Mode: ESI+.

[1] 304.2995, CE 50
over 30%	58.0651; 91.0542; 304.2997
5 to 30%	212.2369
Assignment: [M]+ of C21H38N: Benzododecinium, CCCCCCCCCCCC[N+](C)(C)Cc1ccccc1, or an isomer much like it. Likely class: Benzene and substituted derivatives. Observed at 896 s.
Possible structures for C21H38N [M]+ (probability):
Benzododecinium, CCCCCCCCCCCC[N+](C)(C)Cc1ccccc1 (0.97)
something else (0.03)
Peak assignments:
58.0651 = C3H8N+
91.0542 = C7H7+
212.2369 = C14H30N+ loss of C7H8
304.2997 = C21H38N+ precursor

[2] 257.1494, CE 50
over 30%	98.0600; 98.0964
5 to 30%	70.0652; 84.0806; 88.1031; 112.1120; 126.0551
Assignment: C12H21N2O4+; most likely C12H20N2O4 as [M+H]+. No structure assigned. Likely class: Carboxylic acids and derivatives. Observed at 896 s.
Possible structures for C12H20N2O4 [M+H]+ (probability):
CCC(C)C(NC(=O)CN1CCCC1=O)C(=O)O (0.10)
CC(C)CC(NC(=O)C1CCCN1C=O)C(=O)O (in silico) (0.06)
CCC(C)C(NC(=O)C1CCCN1C=O)C(=O)O (in silico) (0.05)
CC(C)CC(NC(=O)CN1CCCC1=O)C(=O)O (0.03)
something else (0.76)
Peak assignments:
70.0652 = C4H8N+
84.0806 = C5H10N+
98.0600 = C5H8NO+
98.0964 = C6H12N+
112.1120 = C7H14N+
126.0551 = C6H8NO2+

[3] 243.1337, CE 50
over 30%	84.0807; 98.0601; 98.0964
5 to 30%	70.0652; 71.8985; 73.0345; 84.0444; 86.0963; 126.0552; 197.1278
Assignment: Ion formula C11H19N2O4+; adduct and structure open. Observed at 896 s.
Peak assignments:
70.0652 = C4H8N+
84.0444 = C4H6NO+
84.0807 = C5H10N+
86.0963 = C5H12N+
98.0601 = C5H8NO+
98.0964 = C6H12N+
126.0552 = C6H8NO2+
197.1278 = C10H17N2O2+ loss of CH2O2

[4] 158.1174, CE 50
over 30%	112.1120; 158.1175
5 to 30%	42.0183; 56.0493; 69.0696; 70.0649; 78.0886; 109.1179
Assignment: C8H16NO2+; most likely C8H15NO2 as [M+H]+. No structure assigned. Likely class: Carboxylic acids and derivatives. Observed at 896 s.
Possible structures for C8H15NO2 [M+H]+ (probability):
2-(ethenylamino)-4-methylpentanoic acid, C=CNC(CC(C)C)C(=O)O (0.18)
2-methyl-4-(2-methylpropyl)-1,3-oxazolidin-5-one, CC(C)CC1NC(C)OC1=O (0.09)
2-(pentylideneamino)propanoic acid, CCCCC=NC(C)C(=O)O (0.06)
C=CNC(C(=O)O)C(C)CC (in silico) (0.05)
something else (0.62)
Peak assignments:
56.0493 = C3H6N+
69.0696 = C5H9+ loss of C3H7NO2
70.0649 = C4H8N+ loss of C4H8O2
112.1120 = C7H14N+ loss of CH2O2
158.1175 = C8H16NO2+ precursor

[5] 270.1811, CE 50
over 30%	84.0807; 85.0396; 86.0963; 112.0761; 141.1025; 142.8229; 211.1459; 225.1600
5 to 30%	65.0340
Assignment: Ion formula C13H24N3O3+; adduct and structure open. Likely class: Carboxylic acids and derivatives. Observed at 896 s.
Peak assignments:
84.0807 = C5H10N+
85.0396 = C3H5N2O+
86.0963 = C5H12N+
112.0761 = C6H10NO+
141.1025 = C7H13N2O+
225.1600 = C12H21N2O2+ loss of CH3NO

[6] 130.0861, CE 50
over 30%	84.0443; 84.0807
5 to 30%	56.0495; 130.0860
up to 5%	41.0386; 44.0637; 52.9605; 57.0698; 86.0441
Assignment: Ion formula C6H12NO2+; adduct and structure open. Likely class: Carboxylic acids and derivatives. Observed at 897 s.
Peak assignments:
56.0495 = C3H6N+ loss of C3H6O2
84.0443 = C4H6NO+ loss of C2H6O
84.0807 = C5H10N+ loss of CH2O2
130.0860 = C6H12NO2+ precursor

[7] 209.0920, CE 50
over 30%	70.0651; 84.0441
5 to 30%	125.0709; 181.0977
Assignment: Ion formula C10H13N2O3+; adduct and structure open. Likely class: Carboxylic acids and derivatives. Observed at 897 s.
Possible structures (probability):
1,7-diazatricyclo[7.3.0.03,7]dodecane-2,6,8-trione, O=C1C2CCC(=O)N2C(=O)C2CCCN12 as [M+H]+ (0.21)
Cyclo(Pro-Glu), O=C(O)CCC1NC(=O)C2CCCN2C1=O as [M+H-H2O]+ (0.10)
PyroGlu-Pro, O=C1CCC(C(=O)N2CCCC2C(=O)O)N1 as [M+H-H2O]+ (0.06)
something else (0.63)
Peak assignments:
70.0651 = C4H8N+
84.0441 = C4H6NO+
125.0709 = C6H9N2O+ loss of C4H4O2
181.0977 = C9H13N2O2+ loss of CO

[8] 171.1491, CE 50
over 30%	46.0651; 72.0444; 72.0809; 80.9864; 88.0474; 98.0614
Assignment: Ion formula C9H19N2O+; adduct and structure open. Observed at 898 s.
Peak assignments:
46.0651 = C2H8N+
72.0444 = C3H6NO+ loss of C6H13N
72.0809 = C4H10N+ loss of C5H9NO

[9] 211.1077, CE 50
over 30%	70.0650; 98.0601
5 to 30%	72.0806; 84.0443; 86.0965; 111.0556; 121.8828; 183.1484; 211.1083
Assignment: Ion formula C10H15N2O3+; adduct and structure open. Observed at 898 s.
Possible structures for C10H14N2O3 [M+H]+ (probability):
Cyclic-Pro-hyp, O=C1C2CC(O)CN2C(=O)C2CCCN12 (0.10)
something else (0.90)
Peak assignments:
70.0650 = C4H8N+
72.0806 = C4H10N+
84.0443 = C4H6NO+
86.0965 = C5H12N+
98.0601 = C5H8NO+
111.0556 = C5H7N2O+
211.1083 = C10H15N2O3+ precursor

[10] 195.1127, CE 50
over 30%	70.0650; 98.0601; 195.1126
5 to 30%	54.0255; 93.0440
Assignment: Ion formula C10H15N2O2+; adduct and structure open. Observed at 898 s.
Peak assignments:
70.0650 = C4H8N+
93.0440 = C5H5N2+
98.0601 = C5H8NO+ loss of C5H7NO
195.1126 = C10H15N2O2+ precursor

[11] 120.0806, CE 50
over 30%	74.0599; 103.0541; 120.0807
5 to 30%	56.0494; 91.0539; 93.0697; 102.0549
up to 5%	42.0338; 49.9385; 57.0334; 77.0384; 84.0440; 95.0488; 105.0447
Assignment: Ion formula C8H10N+; adduct and structure open. May be an in-source fragment. Observed at 898 s.
Peak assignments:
42.0338 = C2H4N+ loss of C6H6
56.0494 = C3H6N+ loss of C5H4
77.0384 = C6H5+ loss of C2H5N
91.0539 = C7H7+ loss of CH3N
93.0697 = C7H9+ loss of HCN
103.0541 = C8H7+ loss of NH3
120.0807 = C8H10N+ precursor

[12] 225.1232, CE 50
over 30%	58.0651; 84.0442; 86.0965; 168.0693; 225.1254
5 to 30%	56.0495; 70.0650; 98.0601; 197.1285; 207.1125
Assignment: Ion formula C11H17N2O3+; adduct and structure open. Observed at 898 s.
Peak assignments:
56.0495 = C3H6N+
58.0651 = C3H8N+
70.0650 = C4H8N+
84.0442 = C4H6NO+
86.0965 = C5H12N+
98.0601 = C5H8NO+
197.1285 = C10H17N2O2+ loss of CO
207.1125 = C11H15N2O2+ loss of H2O
225.1254 = C11H17N2O3+ precursor

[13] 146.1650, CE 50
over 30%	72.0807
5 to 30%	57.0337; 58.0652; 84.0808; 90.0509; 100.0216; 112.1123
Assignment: [M+H]+ of C7H19N3: spermidine, NCCCCNCCCN. Likely class: Organonitrogen compounds. Observed at 898 s.
Possible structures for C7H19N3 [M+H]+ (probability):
spermidine, NCCCCNCCCN (0.91)
something else (0.09)
Peak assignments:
58.0652 = C3H8N+ loss of C4H12N2
72.0807 = C4H10N+ loss of C3H10N2

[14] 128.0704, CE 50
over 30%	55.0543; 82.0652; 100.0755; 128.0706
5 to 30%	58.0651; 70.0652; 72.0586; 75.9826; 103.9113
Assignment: Ion formula C6H10NO2+; adduct and structure open. Observed at 898 s.
Peak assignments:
55.0543 = C4H7+ loss of C2H3NO2
58.0651 = C3H8N+ loss of C3H2O2
70.0652 = C4H8N+ loss of C2H2O2
82.0652 = C5H8N+ loss of CH2O2
100.0755 = C5H10NO+ loss of CO
128.0706 = C6H10NO2+ precursor

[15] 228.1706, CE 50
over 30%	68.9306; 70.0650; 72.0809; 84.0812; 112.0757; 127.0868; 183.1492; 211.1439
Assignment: Ion formula C11H22N3O2+; adduct and structure open. Observed at 898 s.
Peak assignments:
70.0650 = C4H8N+
72.0809 = C4H10N+
84.0812 = C5H10N+
112.0757 = C6H10NO+
127.0868 = C6H11N2O+
183.1492 = C10H19N2O+ loss of CH3NO
211.1439 = C11H19N2O2+ loss of NH3

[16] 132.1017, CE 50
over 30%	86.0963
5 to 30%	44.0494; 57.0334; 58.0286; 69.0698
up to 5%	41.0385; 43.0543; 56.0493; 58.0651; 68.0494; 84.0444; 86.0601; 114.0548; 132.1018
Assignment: C6H13NO2, [M+H]+: Leucine or an isomer (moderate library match). CC(C)CC(N)C(=O)O The spectrum does not separate it from Norleucine (CCCCC(N)C(=O)O). Class: Carboxylic acids and derivatives. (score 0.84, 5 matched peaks). Observed at 899 s.
Peak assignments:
41.0385 = C3H5+ loss of C3H9NO2
43.0543 = C3H7+ loss of C3H7NO2
44.0494 = C2H6N+ loss of C4H8O2
69.0698 = C5H9+ loss of CH5NO2
86.0963 = C5H12N+ loss of CH2O2
132.1018 = C6H14NO2+ precursor

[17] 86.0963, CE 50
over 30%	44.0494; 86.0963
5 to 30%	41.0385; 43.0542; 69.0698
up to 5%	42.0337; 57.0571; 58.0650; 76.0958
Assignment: Ion formula C5H12N+; adduct and structure open. May be an in-source fragment. Observed at 899 s.
Peak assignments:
41.0385 = C3H5+ loss of C2H7N
43.0542 = C3H7+ loss of C2H5N
44.0494 = C2H6N+ loss of C3H6
58.0650 = C3H8N+ loss of C2H4
69.0698 = C5H9+ loss of NH3
86.0963 = C5H12N+ precursor

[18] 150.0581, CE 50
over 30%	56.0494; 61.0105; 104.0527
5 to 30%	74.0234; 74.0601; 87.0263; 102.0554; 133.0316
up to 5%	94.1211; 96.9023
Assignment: Methionine, C5H11NO2S, [M+H]+, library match (level 2). SMILES CSCCC(N)C(=O)O. (Carboxylic acids and derivatives). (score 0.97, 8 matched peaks). Observed at 899 s.
Peak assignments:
56.0494 = C3H6N+ loss of C2H6O2S
61.0105 = C2H5S+ loss of C3H7NO2
74.0234 = C2H4NO2+ loss of C3H8S
74.0601 = C3H8NO+ loss of C2H4OS
87.0263 = C4H7S+ loss of CH5NO2
102.0554 = C4H8NO2+ loss of CH4S
104.0527 = C4H10NS+ loss of CH2O2
133.0316 = C5H9O2S+ loss of NH3

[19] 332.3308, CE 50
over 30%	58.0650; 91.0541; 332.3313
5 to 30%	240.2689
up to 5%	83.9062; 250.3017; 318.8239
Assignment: Ion formula C23H42N+; adduct and structure open. Likely class: Benzene and substituted derivatives. Observed at 899 s.
Peak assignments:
58.0650 = C3H8N+
91.0541 = C7H7+
240.2689 = C16H34N+ loss of C7H8
332.3313 = C23H42N+ precursor

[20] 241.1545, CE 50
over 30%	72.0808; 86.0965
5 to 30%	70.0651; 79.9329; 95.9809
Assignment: Ion formula C12H21N2O3+; adduct and structure open. Observed at 899 s.
Peak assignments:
70.0651 = C4H8N+
72.0808 = C4H10N+
86.0965 = C5H12N+

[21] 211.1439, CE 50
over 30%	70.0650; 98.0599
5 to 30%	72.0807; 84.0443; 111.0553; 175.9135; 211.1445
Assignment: Ion formula C11H19N2O2+; adduct and structure open. Likely class: Carboxylic acids and derivatives. Observed at 899 s.
Peak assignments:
70.0650 = C4H8N+
72.0807 = C4H10N+
84.0443 = C4H6NO+
98.0599 = C5H8NO+
111.0553 = C5H7N2O+
211.1445 = C11H19N2O2+ precursor

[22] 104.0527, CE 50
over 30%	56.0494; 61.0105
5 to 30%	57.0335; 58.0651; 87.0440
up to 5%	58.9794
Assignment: Ion formula C4H10NS+; adduct and structure open. May be an in-source fragment. Observed at 899 s.
Peak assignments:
56.0494 = C3H6N+ loss of CH4S
58.0651 = C3H8N+ loss of CH2S
61.0105 = C2H5S+ loss of C2H5N

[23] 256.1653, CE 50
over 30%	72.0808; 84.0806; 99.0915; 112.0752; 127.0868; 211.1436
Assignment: Ion formula C12H22N3O3+; adduct and structure open. Likely class: Carboxylic acids and derivatives. Observed at 899 s.
Peak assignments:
72.0808 = C4H10N+
84.0806 = C5H10N+
99.0915 = C5H11N2+
112.0752 = C6H10NO+
127.0868 = C6H11N2O+
211.1436 = C11H19N2O2+ loss of CH3NO

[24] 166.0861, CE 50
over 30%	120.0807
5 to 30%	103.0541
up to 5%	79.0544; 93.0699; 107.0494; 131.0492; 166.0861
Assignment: Level 2: Phenylalanine | C9H11NO2 | [M+H]+ | c1ccccc1CC(N)C(=O)O. Compound class: Organic acids and derivatives > Carboxylic acids and derivatives. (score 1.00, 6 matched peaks). Observed at 900 s.
Peak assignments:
79.0544 = C6H7+ loss of C3H5NO2
93.0699 = C7H9+ loss of C2H3NO2
103.0541 = C8H7+ loss of CH5NO2
107.0494 = C7H7O+ loss of C2H5NO
120.0807 = C8H10N+ loss of CH2O2
131.0492 = C9H7O+ loss of H2O + NH3
166.0861 = C9H12NO2+ precursor

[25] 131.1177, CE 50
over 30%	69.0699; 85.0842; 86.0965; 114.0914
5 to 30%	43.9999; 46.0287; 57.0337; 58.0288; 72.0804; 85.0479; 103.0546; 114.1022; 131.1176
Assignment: C6H15N2O+; most likely C6H14N2O as [M+H]+. No structure assigned. Likely class: Carboxylic acids and derivatives. Observed at 900 s.
Possible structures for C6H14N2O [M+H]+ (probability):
N-(5-aminopentyl)formamide, NCCCCCNC=O (0.45)
something else (0.55)
Peak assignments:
46.0287 = CH4NO+ loss of C5H11N
57.0337 = C3H5O+ loss of C3H10N2
58.0288 = C2H4NO+ loss of C4H11N
69.0699 = C5H9+ loss of CH6N2O
72.0804 = C4H10N+ loss of C2H5NO
86.0965 = C5H12N+ loss of CH3NO
114.0914 = C6H12NO+ loss of NH3
131.1176 = C6H15N2O+ precursor

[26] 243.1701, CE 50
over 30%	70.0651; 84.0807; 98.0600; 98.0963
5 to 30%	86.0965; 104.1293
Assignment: Ion formula C12H23N2O3+; adduct and structure open. Observed at 900 s.
Peak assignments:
70.0651 = C4H8N+
84.0807 = C5H10N+
86.0965 = C5H12N+
98.0600 = C5H8NO+
98.0963 = C6H12N+

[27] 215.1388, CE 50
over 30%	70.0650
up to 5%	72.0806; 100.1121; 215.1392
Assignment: Ion formula C10H19N2O3+; adduct and structure open. Likely class: Carboxylic acids and derivatives. Observed at 901 s.
Peak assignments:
70.0650 = C4H8N+
215.1392 = C10H19N2O3+ precursor

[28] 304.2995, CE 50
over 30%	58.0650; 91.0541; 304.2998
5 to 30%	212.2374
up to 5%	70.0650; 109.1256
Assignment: Ion formula C21H38N+; adduct and structure open. Likely class: Benzene and substituted derivatives. Observed at 901 s.
Peak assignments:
58.0650 = C3H8N+
91.0541 = C7H7+
212.2374 = C14H30N+ loss of C7H8
304.2998 = C21H38N+ precursor

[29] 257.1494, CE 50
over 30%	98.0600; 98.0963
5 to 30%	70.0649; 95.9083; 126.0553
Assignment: C12H21N2O4+; most likely C12H20N2O4 as [M+H]+. No structure assigned. Likely class: Carboxylic acids and derivatives. Observed at 901 s.
Peak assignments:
70.0649 = C4H8N+
98.0600 = C5H8NO+
98.0963 = C6H12N+
126.0553 = C6H8NO2+

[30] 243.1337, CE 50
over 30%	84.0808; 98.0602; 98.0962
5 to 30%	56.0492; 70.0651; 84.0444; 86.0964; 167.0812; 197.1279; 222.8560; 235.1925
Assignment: Ion formula C11H19N2O4+; adduct and structure open. Observed at 901 s.
Peak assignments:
56.0492 = C3H6N+
70.0651 = C4H8N+
84.0444 = C4H6NO+
84.0808 = C5H10N+
86.0964 = C5H12N+
98.0602 = C5H8NO+
98.0962 = C6H12N+
167.0812 = C8H11N2O2+ loss of C3H8O2
197.1279 = C10H17N2O2+ loss of CH2O2

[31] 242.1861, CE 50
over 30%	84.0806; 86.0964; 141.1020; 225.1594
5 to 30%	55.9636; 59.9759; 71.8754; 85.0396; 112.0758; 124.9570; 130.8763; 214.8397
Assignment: Ion formula C12H24N3O2+; adduct and structure open. Observed at 901 s.
Peak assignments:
84.0806 = C5H10N+
85.0396 = C3H5N2O+
86.0964 = C5H12N+
112.0758 = C6H10NO+
141.1020 = C7H13N2O+
225.1594 = C12H21N2O2+ loss of NH3

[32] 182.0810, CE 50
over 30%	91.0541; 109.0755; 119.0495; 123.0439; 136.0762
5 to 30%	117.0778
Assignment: [M+H]+ of C9H11NO3: Tyrosine, NC(Cc1ccc(O)cc1)C(=O)O. Likely class: Carboxylic acids and derivatives. Observed at 901 s.
Possible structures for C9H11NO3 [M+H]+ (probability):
Tyrosine, NC(Cc1ccc(O)cc1)C(=O)O (0.92)
something else (0.08)
Peak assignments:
91.0541 = C7H7+ benzyl/tropylium
119.0495 = C8H7O+ loss of CH5NO2
123.0439 = C7H7O2+ loss of C2H5NO
136.0762 = C8H10NO+ tyrosine immonium

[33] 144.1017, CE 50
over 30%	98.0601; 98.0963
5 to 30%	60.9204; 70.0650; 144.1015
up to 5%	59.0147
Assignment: Ion formula C7H14NO2+; adduct and structure open. Likely class: Carboxylic acids and derivatives. Observed at 901 s.
Peak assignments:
70.0650 = C4H8N+ loss of C3H6O2
98.0601 = C5H8NO+ loss of C2H6O
98.0963 = C6H12N+ loss of CH2O2
144.1015 = C7H14NO2+ precursor

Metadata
Acquired on: Thermo Orbitrap Exploris 240
Run type: blank
Sample metadata: material: Bacterial cells
Study: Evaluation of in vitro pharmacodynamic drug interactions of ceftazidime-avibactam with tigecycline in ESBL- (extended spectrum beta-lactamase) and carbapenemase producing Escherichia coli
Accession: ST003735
